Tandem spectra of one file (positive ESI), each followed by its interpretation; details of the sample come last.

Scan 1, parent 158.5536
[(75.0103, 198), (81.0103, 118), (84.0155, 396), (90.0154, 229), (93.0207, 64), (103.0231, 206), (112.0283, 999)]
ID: No confident match or formula. RT = 0.2 min

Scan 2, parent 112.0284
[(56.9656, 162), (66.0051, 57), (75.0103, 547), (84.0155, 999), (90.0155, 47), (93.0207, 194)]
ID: Unassigned. RT = 0.1 min

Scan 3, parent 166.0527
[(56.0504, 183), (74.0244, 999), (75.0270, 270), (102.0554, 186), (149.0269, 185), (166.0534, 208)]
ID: Putatively Methionine sulfoxide (C5H11NO3S, [M+H]+): C(=O)(O)C(N)CCS(C)=O. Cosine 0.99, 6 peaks. RT = 0.0 min.
Peak assignments: 166.0534 C5H12NO3S+ (precursor) | 149.0269 C5H9O3S+ (loss of NH3) | 102.0554 C4H8NO2+ from *CCC(N)C(=O)O | 74.0244 C2H4NO2+ (loss of C3H8OS) | 56.0504 C3H6N+ (loss of C2H6O3S)

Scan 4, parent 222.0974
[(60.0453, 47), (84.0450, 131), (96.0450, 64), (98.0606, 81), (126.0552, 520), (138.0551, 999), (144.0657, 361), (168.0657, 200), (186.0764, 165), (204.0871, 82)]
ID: Putatively N-acetylglucosamine (C8H15NO6, [M+H]+): CC(=O)NC1C(O)OC(CO)C(O)C1O Ambiguous: N-Acetyl-D-Mannosamine (CC(O)=NC(C=O)C(O)C(O)C(O)CO) fits too. Belongs to Organooxygen compounds. RT = 0.1 min.
Peak assignments: 204.0871 C8H14NO5+ (loss of H2O) | 186.0764 C8H12NO4+ (loss of 2 H2O) | 168.0657 C8H10NO3+ (loss of 3 H2O) | 144.0657 C6H10NO3+ (loss of C2H6O3) | 138.0551 C7H8NO2+ (loss of CH8O4) | 126.0552 C6H8NO2+ (loss of C2H8O4) | 98.0606 C5H8NO+ (loss of C3H8O5) | 96.0450 C5H6NO+ (loss of C3H10O5) | 84.0450 C4H6NO+ (loss of C4H10O5) | 60.0453 C2H6NO+ (loss of C6H10O5)

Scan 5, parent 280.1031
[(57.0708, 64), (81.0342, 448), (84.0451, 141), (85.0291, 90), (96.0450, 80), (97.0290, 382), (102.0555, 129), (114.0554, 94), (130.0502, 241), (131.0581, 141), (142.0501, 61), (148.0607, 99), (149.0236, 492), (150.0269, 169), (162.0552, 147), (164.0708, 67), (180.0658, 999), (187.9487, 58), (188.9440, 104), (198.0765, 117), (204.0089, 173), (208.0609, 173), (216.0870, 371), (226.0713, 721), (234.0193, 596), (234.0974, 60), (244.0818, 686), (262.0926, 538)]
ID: Likely formula C10H17NO8 ([M+H]+, ion C10H18NO8+). Estimated probability 0.98. RT = 0.2 min.
Peak assignments: 262.0926 C10H16NO7+ (loss of H2O) | 244.0818 C10H14NO6+ (loss of 2 H2O) | 234.0974 C9H16NO6+ (loss of CH2O2) | 226.0713 C10H12NO5+ (loss of 3 H2O) | 216.0870 C9H14NO5+ (loss of CH2O2 + H2O) | 208.0609 C10H10NO4+ (loss of H8O4) | 198.0765 C9H12NO4+ (loss of CH6O4) | 180.0658 C9H10NO3+ (loss of CH8O5) | 164.0708 C9H10NO2+ (loss of CH8O6) | 162.0552 C9H8NO2+ (loss of CH10O6) | 149.0236 C8H5O3+ (loss of C2H13NO5) | 148.0607 C5H10NO4+ (loss of C5H8O4) | 142.0501 C6H8NO3+ (loss of C4H10O5) | 130.0502 C5H8NO3+ (loss of C5H10O5) | 114.0554 C5H8NO2+ (loss of C5H10O6) | 102.0555 C4H8NO2+ (loss of C6H10O6) | 97.0290 C5H5O2+ (loss of C5H13NO6) | 96.0450 C5H6NO+ (loss of C5H12O7) | 85.0291 C4H5O2+ (loss of C6H13NO6) | 84.0451 C4H6NO+ (loss of C6H12O7) | 81.0342 C5H5O+ (loss of C5H13NO7) | 57.0708 C4H9+
Possible structures for C10H17NO8 [M+H]+ (probability): O=C(O)CCC(NCC(=O)C(O)C(O)CO)C(=O)O (in silico): 5% | NC(CCC(=O)O)C(=O)OCC1OC(O)C(O)C1O: 3% | O=C(O)CCC(NCC1(O)OCC(O)C1O)C(=O)O (in silico): 3% | something else: 89%

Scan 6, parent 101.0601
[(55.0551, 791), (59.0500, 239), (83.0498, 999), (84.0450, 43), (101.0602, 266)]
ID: Ion formula C5H9O2+; adduct and structure open. Class: Lactones. May be an in-source fragment. Estimated probability 1.00. RT = 0.0 min.
Peak assignments: 101.0602 C5H9O2+ (precursor) | 83.0498 C5H7O+ (loss of H2O) | 59.0500 C3H7O+ (loss of C2H2O) | 55.0551 C4H7+ (loss of CH2O2)

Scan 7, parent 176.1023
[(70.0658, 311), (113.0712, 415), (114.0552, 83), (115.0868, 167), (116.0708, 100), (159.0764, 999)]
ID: Putatively Citrulline (C6H13N3O3, [M+H]+): NC(=O)NCCCC(N)C(=O)O. Belongs to Organic acids and derivatives > Carboxylic acids and derivatives. RT = 0.0 min.
Peak assignments: 159.0764 C6H11N2O3+ (loss of NH3) | 116.0708 C5H10NO2+ from *CCCC(N)C(=O)O | 115.0868 C5H11N2O+ (loss of CH3NO2) | 114.0552 C5H8NO2+ (loss of CH6N2O) | 113.0712 C5H9N2O+ (loss of CH5NO2) | 70.0658 C4H8N+ (loss of C2H6N2O3)

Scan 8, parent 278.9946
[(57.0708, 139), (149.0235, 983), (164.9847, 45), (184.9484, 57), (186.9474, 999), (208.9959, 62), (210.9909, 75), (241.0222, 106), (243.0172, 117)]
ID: No confident match or formula. RT = 0.2 min

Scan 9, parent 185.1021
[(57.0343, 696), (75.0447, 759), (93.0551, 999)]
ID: Ion formula C6H17O6+; adduct and structure open. Class: Organooxygen compounds. Estimated probability 1.00. RT = 0.1 min.
Peak assignments: 93.0551 C3H9O3+ (loss of C3H8O3) | 75.0447 C3H7O2+ (loss of C3H10O4) | 57.0343 C3H5O+ (loss of C3H12O5)

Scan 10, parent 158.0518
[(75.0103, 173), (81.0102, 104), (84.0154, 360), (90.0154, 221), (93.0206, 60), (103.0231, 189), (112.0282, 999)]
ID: Unknown. RT = 0.1 min

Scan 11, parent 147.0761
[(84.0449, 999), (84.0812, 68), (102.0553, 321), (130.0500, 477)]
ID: Level 2: Glutamine | C5H10N2O3 | [M+H]+ | N=C(O)CCC(N)C(=O)O. Compound class: Carboxylic acids and derivatives. RT = 0.0 min.
Peak assignments: 130.0500 C5H8NO3+ (loss of NH3) | 102.0553 C4H8NO2+ (loss of CH3NO) | 84.0449 C4H6NO+ (loss of CH5NO2)

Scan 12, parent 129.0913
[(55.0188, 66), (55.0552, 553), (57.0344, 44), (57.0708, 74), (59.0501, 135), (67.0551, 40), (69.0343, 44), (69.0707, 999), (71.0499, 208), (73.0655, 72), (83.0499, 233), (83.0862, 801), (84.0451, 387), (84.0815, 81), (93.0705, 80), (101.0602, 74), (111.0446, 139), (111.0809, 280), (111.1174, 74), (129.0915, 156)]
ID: Likely formula C7H12O2 ([M+H]+, ion C7H13O2+). Estimated probability 0.90. RT = 0.5 min.
Peak assignments: 129.0915 C7H13O2+ (precursor) | 111.0809 C7H11O+ (loss of H2O) | 101.0602 C5H9O2+ (loss of C2H4) | 93.0705 C7H9+ (loss of 2 H2O) | 83.0862 C6H11+ (loss of CH2O2) | 83.0499 C5H7O+ (loss of C2H6O) | 73.0655 C4H9O+ (loss of C3H4O) | 71.0499 C4H7O+ (loss of C3H6O) | 69.0707 C5H9+ (loss of C2H4O2) | 69.0343 C4H5O+ (loss of C3H8O) | 67.0551 C5H7+ (loss of C2H6O2) | 59.0501 C3H7O+ (loss of C4H6O) | 57.0708 C4H9+ (loss of C3H4O2) | 57.0344 C3H5O+ (loss of C4H8O) | 55.0552 C4H7+ (loss of C3H6O2) | 55.0188 C3H3O+ (loss of C4H10O)

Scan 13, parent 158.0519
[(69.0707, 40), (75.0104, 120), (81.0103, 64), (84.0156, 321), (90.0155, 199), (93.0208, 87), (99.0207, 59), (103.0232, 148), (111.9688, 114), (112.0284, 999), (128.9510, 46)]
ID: Unassigned. RT = 0.4 min

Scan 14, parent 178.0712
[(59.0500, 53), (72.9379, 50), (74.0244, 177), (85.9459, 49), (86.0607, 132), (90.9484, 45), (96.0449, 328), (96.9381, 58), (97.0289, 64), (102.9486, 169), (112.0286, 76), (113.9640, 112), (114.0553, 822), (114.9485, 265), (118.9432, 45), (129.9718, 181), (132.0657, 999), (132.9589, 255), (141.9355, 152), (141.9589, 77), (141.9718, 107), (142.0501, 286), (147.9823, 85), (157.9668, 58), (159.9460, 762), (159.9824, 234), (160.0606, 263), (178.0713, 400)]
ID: Likely formula C6H11NO5 ([M+H]+, ion C6H12NO5+). Class: Carboxylic acids and derivatives. Estimated probability 0.97. RT = 0.3 min.
Peak assignments: 178.0713 C6H12NO5+ (precursor) | 160.0606 C6H10NO4+ (loss of H2O) | 142.0501 C6H8NO3+ (loss of 2 H2O) | 132.0657 C5H10NO3+ (loss of CH2O2) | 114.0553 C5H8NO2+ (loss of CH2O2 + H2O) | 97.0289 C5H5O2+ (loss of CH7NO3) | 96.0449 C5H6NO+ (loss of CH6O4) | 86.0607 C4H8NO+ (loss of C2H4O4) | 74.0244 C2H4NO2+ (loss of C4H8O3) | 59.0500 C3H7O+ (loss of C3H5NO4)

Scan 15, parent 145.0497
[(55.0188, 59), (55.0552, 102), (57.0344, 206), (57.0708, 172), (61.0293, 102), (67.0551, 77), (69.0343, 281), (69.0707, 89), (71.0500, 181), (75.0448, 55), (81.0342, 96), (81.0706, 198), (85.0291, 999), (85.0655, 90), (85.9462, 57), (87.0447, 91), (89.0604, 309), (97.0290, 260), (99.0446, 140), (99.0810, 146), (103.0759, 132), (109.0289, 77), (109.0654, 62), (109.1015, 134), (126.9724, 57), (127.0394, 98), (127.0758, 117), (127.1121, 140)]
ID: Ion formula C6H9O4+; adduct and structure open. Estimated probability 1.00. RT = 0.2 min.
Peak assignments: 127.0394 C6H7O3+ (loss of H2O) | 109.0289 C6H5O2+ (loss of 2 H2O) | 99.0446 C5H7O2+ (loss of CH2O2) | 97.0290 C5H5O2+ (loss of CH4O2) | 89.0604 C4H9O2+ (loss of C2O2) | 87.0447 C4H7O2+ (loss of C2H2O2) | 85.0291 C4H5O2+ (loss of C2H4O2) | 81.0342 C5H5O+ (loss of CH2O2 + H2O) | 75.0448 C3H7O2+ (loss of C3H2O2) | 71.0500 C4H7O+ (loss of C2H2O3) | 69.0343 C4H5O+ (loss of C2H4O3) | 67.0551 C5H7+ (loss of CH2O4) | 61.0293 C2H5O2+ (loss of C4H4O2) | 57.0708 C4H9+ (loss of C2O4) | 57.0344 C3H5O+ (loss of C3H4O3) | 55.0552 C4H7+ (loss of C2H2O4) | 55.0188 C3H3O+ (loss of C3H6O3)

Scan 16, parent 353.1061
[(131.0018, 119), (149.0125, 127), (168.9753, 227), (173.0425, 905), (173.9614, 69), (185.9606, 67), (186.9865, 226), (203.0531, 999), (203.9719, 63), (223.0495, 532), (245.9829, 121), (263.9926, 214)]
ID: Unassigned. RT = 0.1 min

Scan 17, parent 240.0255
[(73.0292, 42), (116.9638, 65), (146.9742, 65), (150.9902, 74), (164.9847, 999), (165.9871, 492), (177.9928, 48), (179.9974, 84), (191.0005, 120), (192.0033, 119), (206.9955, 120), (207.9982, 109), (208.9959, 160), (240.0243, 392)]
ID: Unassigned. RT = 0.2 min

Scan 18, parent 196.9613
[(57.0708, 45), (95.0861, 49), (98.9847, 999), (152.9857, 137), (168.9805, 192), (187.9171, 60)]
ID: Unassigned. RT = 0.4 min

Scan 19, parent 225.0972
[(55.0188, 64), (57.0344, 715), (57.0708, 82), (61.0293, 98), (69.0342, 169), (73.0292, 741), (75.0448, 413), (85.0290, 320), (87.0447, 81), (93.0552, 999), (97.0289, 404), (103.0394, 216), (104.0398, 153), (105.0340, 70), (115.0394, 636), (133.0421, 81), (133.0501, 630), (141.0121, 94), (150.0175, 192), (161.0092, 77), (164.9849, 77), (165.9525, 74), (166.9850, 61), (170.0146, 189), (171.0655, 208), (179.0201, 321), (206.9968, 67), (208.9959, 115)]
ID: Likely formula C8H16O7 ([M+H]+, ion C8H17O7+). Class: Glycerolipids. Estimated probability 1.00. RT = 0.2 min.
Peak assignments: 171.0655 C8H11O4+ (loss of 3 H2O) | 133.0501 C5H9O4+ (loss of C3H8O3) | 115.0394 C5H7O3+ (loss of C3H10O4) | 105.0340 C7H5O+ (loss of CH12O6) | 103.0394 C4H7O3+ (loss of C4H10O4) | 97.0289 C5H5O2+ (loss of C3H12O5) | 93.0552 C3H9O3+ (loss of C5H8O4) | 87.0447 C4H7O2+ (loss of C4H10O5) | 85.0290 C4H5O2+ (loss of C4H12O5) | 75.0448 C3H7O2+ (loss of C5H10O5) | 73.0292 C3H5O2+ (loss of C5H12O5) | 69.0342 C4H5O+ (loss of C4H12O6) | 61.0293 C2H5O2+ (loss of C6H12O5) | 57.0708 C4H9+ (loss of C4H8O7) | 57.0344 C3H5O+ (loss of C5H12O6) | 55.0188 C3H3O+ (loss of C5H14O6)
Possible structures for C8H16O7 [M+H]+ (probability): 2-(2,3-dihydroxypropoxy)-5-(hydroxymethyl)oxolane-3,4-diol, OCC(O)COC1OC(CO)C(O)C1O: 20% | 2-(2,3-dihydroxypropoxy)oxane-3,4,5-triol, OCC(O)COC1OCC(O)C(O)C1O: 10% | 2-(1,3-dihydroxypropan-2-yloxy)oxane-3,4,5-triol, OCC(CO)OC1OCC(O)C(O)C1O: 5% | something else: 65%

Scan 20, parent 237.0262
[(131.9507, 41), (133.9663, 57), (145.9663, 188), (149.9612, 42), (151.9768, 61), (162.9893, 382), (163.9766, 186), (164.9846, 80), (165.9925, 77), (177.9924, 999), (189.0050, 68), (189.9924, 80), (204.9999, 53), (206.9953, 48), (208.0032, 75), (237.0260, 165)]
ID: No annotation. RT = 0.2 min

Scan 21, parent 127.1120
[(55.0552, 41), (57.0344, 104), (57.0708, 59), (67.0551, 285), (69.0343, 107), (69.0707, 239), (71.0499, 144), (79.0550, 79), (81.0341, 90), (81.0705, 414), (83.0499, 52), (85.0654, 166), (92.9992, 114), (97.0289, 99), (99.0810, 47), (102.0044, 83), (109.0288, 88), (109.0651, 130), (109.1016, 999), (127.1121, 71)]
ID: Likely formula C8H14O ([M+H]+, ion C8H15O+). Estimated probability 0.87. RT = 0.2 min.
Peak assignments: 127.1121 C8H15O+ (precursor) | 109.1016 C8H13+ (loss of H2O) | 99.0810 C6H11O+ (loss of C2H4) | 85.0654 C5H9O+ (loss of C3H6) | 83.0499 C5H7O+ (loss of C3H8) | 81.0705 C6H9+ (loss of C2H6O) | 79.0550 C6H7+ (loss of C2H8O) | 71.0499 C4H7O+ (loss of C4H8) | 69.0707 C5H9+ (loss of C3H6O) | 69.0343 C4H5O+ (loss of C4H10) | 67.0551 C5H7+ (loss of C3H8O) | 57.0708 C4H9+ (loss of C4H6O) | 57.0344 C3H5O+ (loss of C5H10) | 55.0552 C4H7+ (loss of C4H8O)

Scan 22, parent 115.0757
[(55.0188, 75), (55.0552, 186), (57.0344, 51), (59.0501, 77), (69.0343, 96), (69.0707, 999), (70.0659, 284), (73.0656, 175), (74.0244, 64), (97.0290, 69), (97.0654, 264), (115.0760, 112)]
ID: Best formula C6H10O2 as [M+H]+; not identified further. RT = 0.1 min.
Peak assignments: 115.0760 C6H11O2+ (precursor) | 97.0654 C6H9O+ (loss of H2O) | 73.0656 C4H9O+ (loss of C2H2O) | 69.0707 C5H9+ (loss of CH2O2) | 69.0343 C4H5O+ (loss of C2H6O) | 59.0501 C3H7O+ (loss of C3H4O) | 57.0344 C3H5O+ (loss of C3H6O) | 55.0552 C4H7+ (loss of C2H4O2) | 55.0188 C3H3O+ (loss of C3H8O)

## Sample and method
Sample origin: Mus musculus
Acquired on: Q-Exactive
Study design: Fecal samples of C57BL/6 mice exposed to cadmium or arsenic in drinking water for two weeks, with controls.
Run details: medium: drinking water; time: 2 weeks exposure; method: nanoLC Q-Exactive positive DDA; strain: C57BL/6; material: feces
Dataset: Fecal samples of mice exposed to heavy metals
